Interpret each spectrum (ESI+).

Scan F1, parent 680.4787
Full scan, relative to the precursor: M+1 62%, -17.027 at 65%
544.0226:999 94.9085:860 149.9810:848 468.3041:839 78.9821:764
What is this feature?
Unknown. Retention 2.7 min. CE 50.

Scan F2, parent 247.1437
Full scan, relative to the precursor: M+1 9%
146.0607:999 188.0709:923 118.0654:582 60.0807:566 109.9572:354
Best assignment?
Composition C14H19N2O2+; not identified further. Estimated probability 1.00. Retention 2.7 min. CE 50.
Annotated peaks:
  60.0807 C3H10N+
  118.0654 C8H8N+
  146.0607 C9H8NO+
  188.0709 C11H10NO2+

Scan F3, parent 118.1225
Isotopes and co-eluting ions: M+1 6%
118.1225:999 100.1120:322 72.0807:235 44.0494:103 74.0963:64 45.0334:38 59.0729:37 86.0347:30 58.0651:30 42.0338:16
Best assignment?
[M+H]+, C6H15NO, CCN(CC)CCO, N,N-Diethylethanolamine [level 2]. Retention 2.7 min. CE 50.
Annotated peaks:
  44.0494 C2H6N+
  45.0334 C2H5O+
  72.0807 C4H10N+
  74.0963 C4H12N+
  100.1120 C6H14N+
  118.1225 precursor

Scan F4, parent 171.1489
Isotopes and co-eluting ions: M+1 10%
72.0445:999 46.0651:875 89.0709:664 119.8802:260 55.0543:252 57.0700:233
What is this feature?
C9H18N2O, seen as [M+H]+; assigned to 3-Cyclohexyl-1,1-dimethylurea, CN(C)C(=O)NC1CCCCC1. Likely class: Organic carbonic acids and derivatives. Estimated probability 0.90. Retention 2.7 min. CE 50.
Chance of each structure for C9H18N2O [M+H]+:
  3-Cyclohexyl-1,1-dimethylurea, CN(C)C(=O)NC1CCCCC1: 90%
  none of these: 10%
Annotated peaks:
  46.0651 C2H8N+
  55.0543 C4H7+
  57.0700 C4H9+
  72.0445 C3H6NO+
  89.0709 C3H9N2O+

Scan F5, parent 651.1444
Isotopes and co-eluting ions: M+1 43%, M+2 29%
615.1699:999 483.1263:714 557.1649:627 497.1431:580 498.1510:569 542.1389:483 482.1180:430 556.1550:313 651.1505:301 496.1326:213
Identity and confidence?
Unknown. Retention 2.7 min. CE 50.

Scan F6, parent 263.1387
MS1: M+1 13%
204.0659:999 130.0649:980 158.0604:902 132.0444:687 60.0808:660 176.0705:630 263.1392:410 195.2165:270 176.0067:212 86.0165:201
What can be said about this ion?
Composition C14H19N2O3+; not identified further. Estimated probability 1.00. Retention 2.7 min. CE 50.
Chance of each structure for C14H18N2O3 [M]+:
  C[N+](C)(C)C(Cc1c[nH]c2ccc(O)cc12)C(=O)[O-]: 30%
  none of these: 70%
Annotated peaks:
  60.0808 C3H10N+
  130.0649 C9H8N+
  132.0444 C8H6NO+
  158.0604 C10H8NO+
  176.0705 C10H10NO2+
  204.0659 C11H10NO3+
  263.1392 precursor

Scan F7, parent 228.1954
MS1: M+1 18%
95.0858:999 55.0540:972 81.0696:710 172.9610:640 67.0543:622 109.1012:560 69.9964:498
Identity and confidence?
Composition C13H26NO2+; not identified further. Estimated probability 1.00. Retention 2.7 min. CE 50.
Annotated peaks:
  55.0540 C4H7+
  67.0543 C5H7+
  81.0696 C6H9+
  95.0858 C7H11+
  109.1012 C8H13+

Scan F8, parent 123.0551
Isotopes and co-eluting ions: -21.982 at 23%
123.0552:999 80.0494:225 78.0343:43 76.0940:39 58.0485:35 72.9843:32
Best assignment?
Ion C6H7N2O+, likely [M+H]+ of C6H6N2O; structure open. Estimated probability 0.93. Retention 2.7 min. CE 50.
Chance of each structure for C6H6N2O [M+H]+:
  Nicotinamide, NC(=O)c1cccnc1: 37%
  Isonicotinamide, NC(=O)c1ccncc1: 6%
  4H-pyrrolo[1,2-e][1,2,5]oxadiazine, C1=NOc2cccn2C1: 3%
  none of these: 54%
Annotated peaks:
  78.0343 C5H4N+
  80.0494 C5H6N+
  123.0552 precursor

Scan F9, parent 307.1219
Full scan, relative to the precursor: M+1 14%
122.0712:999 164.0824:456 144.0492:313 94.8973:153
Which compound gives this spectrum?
Composition C14H19N4O2S+; not identified further. Estimated probability 0.96. Retention 2.7 min. CE 50.
Chance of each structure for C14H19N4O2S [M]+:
  CC(=O)Nc1ccc(C[n+]2csc(CCO)c2C)c(N)n1: 8%
  CC(=O)OCCc1sc[n+](Cc2cnc(C)nc2N)c1C: 4%
  none of these: 88%
Annotated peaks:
  122.0712 C6H8N3+
  164.0824 C8H10N3O+

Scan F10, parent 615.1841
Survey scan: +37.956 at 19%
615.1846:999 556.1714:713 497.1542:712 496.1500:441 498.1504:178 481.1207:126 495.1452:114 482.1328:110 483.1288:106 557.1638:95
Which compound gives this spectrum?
Not annotated. Retention 2.7 min. CE 50.

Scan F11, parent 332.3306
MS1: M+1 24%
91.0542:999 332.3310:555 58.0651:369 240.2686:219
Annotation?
[M]+ of C23H42N: Benzyl-dimethyl-tetradecylammonium, CCCCCCCCCCCCCC[N+](C)(C)Cc1ccccc1, or an isomer much like it. Estimated probability 0.97. Retention 2.8 min. CE 50.
Chance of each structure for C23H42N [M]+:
  Benzyl-dimethyl-tetradecylammonium, CCCCCCCCCCCCCC[N+](C)(C)Cc1ccccc1: 97%
  none of these: 3%
Annotated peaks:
  58.0651 C3H8N+
  91.0542 C7H7+
  240.2686 C16H34N+
  332.3310 precursor

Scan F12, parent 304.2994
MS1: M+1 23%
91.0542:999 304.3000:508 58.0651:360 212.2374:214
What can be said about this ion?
Composition C21H38N+; not identified further. Estimated probability 1.00. Retention 2.8 min. CE 50.
Annotated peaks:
  58.0651 C3H8N+
  91.0542 C7H7+
  212.2374 C14H30N+
  304.3000 precursor

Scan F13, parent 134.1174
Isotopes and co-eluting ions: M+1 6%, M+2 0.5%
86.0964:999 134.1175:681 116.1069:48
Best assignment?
Composition C6H16NO2+; not identified further. Estimated probability 1.00. Retention 2.8 min. CE 50.
Annotated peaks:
  86.0964 C5H12N+
  116.1069 C6H14NO+
  134.1175 precursor

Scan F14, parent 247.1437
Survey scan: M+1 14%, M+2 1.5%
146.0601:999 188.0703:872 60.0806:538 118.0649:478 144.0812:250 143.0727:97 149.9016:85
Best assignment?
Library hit: Hypaphorine; C14H18N2O2; [M+H]+; C[N+](C)(C)C(Cc1c[nH]c2ccccc12)C(=O)[O-]. Retention 2.8 min. CE 50.
Annotated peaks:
  60.0806 C3H10N+ protonated trimethylamine
  118.0649 C8H8N+ (piece *c1c[nH]c2ccccc12)
  144.0812 C10H10N+
  146.0601 C9H8NO+
  188.0703 C11H10NO2+

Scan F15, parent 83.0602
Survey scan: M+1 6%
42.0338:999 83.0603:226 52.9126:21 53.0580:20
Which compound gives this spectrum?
Composition C4H7N2+; not identified further. Estimated probability 1.00. Retention 2.8 min. CE 50.
Annotated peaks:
  42.0338 C2H4N+
  83.0603 precursor

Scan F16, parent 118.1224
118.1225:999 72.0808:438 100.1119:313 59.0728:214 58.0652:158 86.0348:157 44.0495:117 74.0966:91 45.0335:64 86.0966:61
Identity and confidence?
Tentative: N,N-Diethylethanolamine (C6H15NO, [M+H]+), CCN(CC)CCO, or a close isomer. Retention 2.8 min. CE 50.
Annotated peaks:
  44.0495 C2H6N+
  45.0335 C2H5O+
  58.0652 C3H8N+
  72.0808 C4H10N+
  74.0966 C4H12N+
  100.1119 C6H14N+
  118.1225 precursor

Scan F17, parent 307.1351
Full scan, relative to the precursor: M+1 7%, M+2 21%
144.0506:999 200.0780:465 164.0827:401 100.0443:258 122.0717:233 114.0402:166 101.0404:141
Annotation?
Not annotated. Retention 2.8 min. CE 50.

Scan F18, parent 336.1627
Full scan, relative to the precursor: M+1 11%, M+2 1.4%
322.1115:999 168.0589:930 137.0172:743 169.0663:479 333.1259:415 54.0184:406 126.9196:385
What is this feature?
Not annotated. Retention 2.8 min. CE 50.

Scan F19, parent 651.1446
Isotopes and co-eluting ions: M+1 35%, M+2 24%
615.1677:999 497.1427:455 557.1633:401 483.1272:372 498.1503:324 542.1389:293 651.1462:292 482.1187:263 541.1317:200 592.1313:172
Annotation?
Unknown. Retention 2.8 min. CE 50.

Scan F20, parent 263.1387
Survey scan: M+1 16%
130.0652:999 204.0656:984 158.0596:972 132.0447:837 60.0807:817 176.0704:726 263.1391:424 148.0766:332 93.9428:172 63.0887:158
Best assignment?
Composition C14H19N2O3+; not identified further. Estimated probability 1.00. Retention 2.8 min. CE 50.
Chance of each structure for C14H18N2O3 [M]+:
  C[N+](C)(C)C(Cc1c[nH]c2ccc(O)cc12)C(=O)[O-]: 30%
  none of these: 70%
Annotated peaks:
  60.0807 C3H10N+
  130.0652 C9H8N+
  132.0447 C8H6NO+
  158.0596 C10H8NO+
  176.0704 C10H10NO2+
  204.0656 C11H10NO3+
  263.1391 precursor

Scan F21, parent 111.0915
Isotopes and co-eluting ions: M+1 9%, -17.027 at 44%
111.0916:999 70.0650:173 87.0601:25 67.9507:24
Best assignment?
Composition C6H11N2+; not identified further. Estimated probability 0.99. Retention 2.8 min. CE 50.
Annotated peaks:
  70.0650 C4H8N+
  111.0916 precursor

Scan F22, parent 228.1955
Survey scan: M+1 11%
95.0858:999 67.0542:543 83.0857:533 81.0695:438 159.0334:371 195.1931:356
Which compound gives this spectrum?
Composition C13H26NO2+; not identified further. Estimated probability 1.00. Retention 2.8 min. CE 50.
Annotated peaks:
  67.0542 C5H7+
  81.0695 C6H9+
  83.0857 C6H11+
  95.0858 C7H11+

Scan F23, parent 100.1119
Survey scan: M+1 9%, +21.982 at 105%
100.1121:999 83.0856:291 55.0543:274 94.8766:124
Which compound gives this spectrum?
Composition C6H14N+; not identified further. Estimated probability 1.00. Retention 2.8 min. CE 50.
Annotated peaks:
  55.0543 C4H7+
  83.0856 C6H11+
  100.1121 precursor

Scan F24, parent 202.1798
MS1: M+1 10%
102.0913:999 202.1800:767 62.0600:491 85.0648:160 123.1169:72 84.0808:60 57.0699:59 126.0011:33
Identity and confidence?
Level 2: 4-Hydroxy-1-(2-hydroxyethyl)-2,2,6,6-tetramethylpiperidine | C11H23NO2 | [M+H]+ | CC1(C)CC(O)CC(C)(C)N1CCO. Retention 2.8 min. CE 50.
Annotated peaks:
  57.0699 C4H9+
  62.0600 C2H8NO+
  84.0808 C5H10N+ tetrahydropyridinium (piperidine type)
  85.0648 C5H9O+
  102.0913 C5H12NO+
  123.1169 C9H15+
  202.1800 precursor

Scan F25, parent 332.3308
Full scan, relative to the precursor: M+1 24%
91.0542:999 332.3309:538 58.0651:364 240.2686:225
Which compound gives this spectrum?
[M]+ of C23H42N: Benzyl-dimethyl-tetradecylammonium, CCCCCCCCCCCCCC[N+](C)(C)Cc1ccccc1, or an isomer much like it. Estimated probability 0.97. Retention 2.8 min. CE 50.
Chance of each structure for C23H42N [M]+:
  Benzyl-dimethyl-tetradecylammonium, CCCCCCCCCCCCCC[N+](C)(C)Cc1ccccc1: 97%
  none of these: 3%
Annotated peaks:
  58.0651 C3H8N+
  91.0542 C7H7+
  240.2686 C16H34N+
  332.3309 precursor

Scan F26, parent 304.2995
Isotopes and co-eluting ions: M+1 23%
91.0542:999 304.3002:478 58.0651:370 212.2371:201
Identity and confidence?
[M]+ of C21H38N: Benzododecinium, CCCCCCCCCCCC[N+](C)(C)Cc1ccccc1, or an isomer much like it. Estimated probability 0.97. Retention 2.8 min. CE 50.
Chance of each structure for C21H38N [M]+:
  Benzododecinium, CCCCCCCCCCCC[N+](C)(C)Cc1ccccc1: 97%
  none of these: 3%
Annotated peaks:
  58.0651 C3H8N+
  91.0542 C7H7+
  212.2371 C14H30N+
  304.3002 precursor

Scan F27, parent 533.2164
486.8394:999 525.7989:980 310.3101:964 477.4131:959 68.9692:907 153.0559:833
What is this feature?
Unknown. Retention 2.8 min. CE 50.

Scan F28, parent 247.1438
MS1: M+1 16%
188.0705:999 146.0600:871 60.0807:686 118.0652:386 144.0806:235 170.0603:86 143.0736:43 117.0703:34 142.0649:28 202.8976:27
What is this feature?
Hypaphorine, C14H18N2O2, [M+H]+, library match (level 2). SMILES C[N+](C)(C)C(Cc1c[nH]c2ccccc12)C(=O)[O-]. Retention 2.9 min. CE 50.
Annotated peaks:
  60.0807 C3H10N+ protonated trimethylamine
  117.0703 C9H9+
  118.0652 C8H8N+ (piece *c1c[nH]c2ccccc12)
  142.0649 C10H8N+
  144.0806 C10H10N+
  146.0600 C9H8NO+
  170.0603 C11H8NO+
  188.0705 C11H10NO2+

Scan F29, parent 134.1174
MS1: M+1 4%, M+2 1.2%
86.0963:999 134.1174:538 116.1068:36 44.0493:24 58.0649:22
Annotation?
Composition C6H16NO2+; not identified further. Estimated probability 1.00. Retention 2.9 min. CE 50.
Annotated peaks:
  86.0963 C5H12N+
  134.1174 precursor

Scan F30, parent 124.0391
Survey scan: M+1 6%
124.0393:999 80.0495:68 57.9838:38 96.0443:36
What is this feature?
Composition C6H6NO2+; not identified further. May be an in-source fragment. Estimated probability 1.00. Retention 2.9 min. CE 50.
Annotated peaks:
  80.0495 C5H6N+
  96.0443 C5H6NO+
  124.0393 precursor

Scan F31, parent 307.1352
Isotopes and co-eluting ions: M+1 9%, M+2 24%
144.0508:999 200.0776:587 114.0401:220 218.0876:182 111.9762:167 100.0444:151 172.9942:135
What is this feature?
Unassigned. Retention 2.9 min. CE 50.

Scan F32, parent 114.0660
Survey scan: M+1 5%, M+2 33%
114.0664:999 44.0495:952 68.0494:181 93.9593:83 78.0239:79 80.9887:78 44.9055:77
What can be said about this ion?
Ion C4H8N3O+, likely [M+H]+ of C4H7N3O; structure open. Estimated probability 0.93. Retention 2.9 min. CE 50.
Chance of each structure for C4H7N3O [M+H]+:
  Creatinine, CN1CC(=O)NC1=N: 34%
  none of these: 66%
Annotated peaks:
  44.0495 C2H6N+
  114.0664 precursor

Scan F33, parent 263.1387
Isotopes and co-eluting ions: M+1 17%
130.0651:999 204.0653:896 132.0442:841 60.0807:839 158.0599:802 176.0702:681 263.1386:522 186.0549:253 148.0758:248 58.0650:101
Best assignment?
Composition C14H19N2O3+; not identified further. Estimated probability 1.00. Retention 2.9 min. CE 50.
Annotated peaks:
  58.0650 C3H8N+
  60.0807 C3H10N+
  130.0651 C9H8N+
  132.0442 C8H6NO+
  148.0758 C9H10NO+
  158.0599 C10H8NO+
  176.0702 C10H10NO2+
  186.0549 C11H8NO2+
  204.0653 C11H10NO3+
  263.1386 precursor

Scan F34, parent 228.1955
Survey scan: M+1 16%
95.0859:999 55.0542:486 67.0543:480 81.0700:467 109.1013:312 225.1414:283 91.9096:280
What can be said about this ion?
Composition C13H26NO2+; not identified further. Estimated probability 1.00. Retention 2.9 min. CE 50.
Annotated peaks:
  55.0542 C4H7+
  67.0543 C5H7+
  81.0700 C6H9+
  95.0859 C7H11+
  109.1013 C8H13+

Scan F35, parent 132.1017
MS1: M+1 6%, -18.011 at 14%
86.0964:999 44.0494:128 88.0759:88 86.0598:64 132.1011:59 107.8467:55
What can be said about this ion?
Ion C6H14NO2+, likely [M+H]+ of C6H13NO2; structure open. Estimated probability 0.90. Retention 2.9 min. CE 50.
Chance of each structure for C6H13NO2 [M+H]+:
  Leucine, CC(C)CC(N)C(=O)O: 14%
  none of these: 86%
Annotated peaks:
  44.0494 C2H6N+
  86.0598 C4H8NO+
  86.0964 C5H12N+
  88.0759 C4H10NO+
  132.1011 precursor

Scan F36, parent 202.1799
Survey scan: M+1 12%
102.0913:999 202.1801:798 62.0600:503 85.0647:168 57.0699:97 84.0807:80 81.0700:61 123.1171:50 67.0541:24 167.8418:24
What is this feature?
Putatively 4-Hydroxy-1-(2-hydroxyethyl)-2,2,6,6-tetramethylpiperidine (C11H23NO2, [M+H]+): C1(O)CC(C)(C)N(CCO)C(C)(C)C1. Retention 2.9 min. CE 50.
Annotated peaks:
  57.0699 C4H9+
  62.0600 C2H8NO+
  67.0541 C5H7+
  81.0700 C6H9+
  84.0807 C5H10N+ tetrahydropyridinium (piperidine type)
  85.0647 C5H9O+
  102.0913 C5H12NO+
  123.1171 C9H15+
  202.1801 precursor

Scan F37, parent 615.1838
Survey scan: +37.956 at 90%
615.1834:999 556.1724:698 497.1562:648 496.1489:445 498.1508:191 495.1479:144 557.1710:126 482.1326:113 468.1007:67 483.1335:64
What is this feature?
Unknown. Retention 2.9 min. CE 50.

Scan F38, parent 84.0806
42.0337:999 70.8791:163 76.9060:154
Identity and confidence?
Composition C5H10N+; not identified further. May be an in-source fragment. Estimated probability 1.00. Retention 2.9 min. CE 50.
Annotated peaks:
  42.0337 C2H4N+

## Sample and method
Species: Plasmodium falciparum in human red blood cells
Mass spectrometer: Thermo Orbitrap Exploris 240
Material: red blood cells
Dose: 41 µM
Strain: PfD7-GFP
Time: 8 h
Health: infected
Run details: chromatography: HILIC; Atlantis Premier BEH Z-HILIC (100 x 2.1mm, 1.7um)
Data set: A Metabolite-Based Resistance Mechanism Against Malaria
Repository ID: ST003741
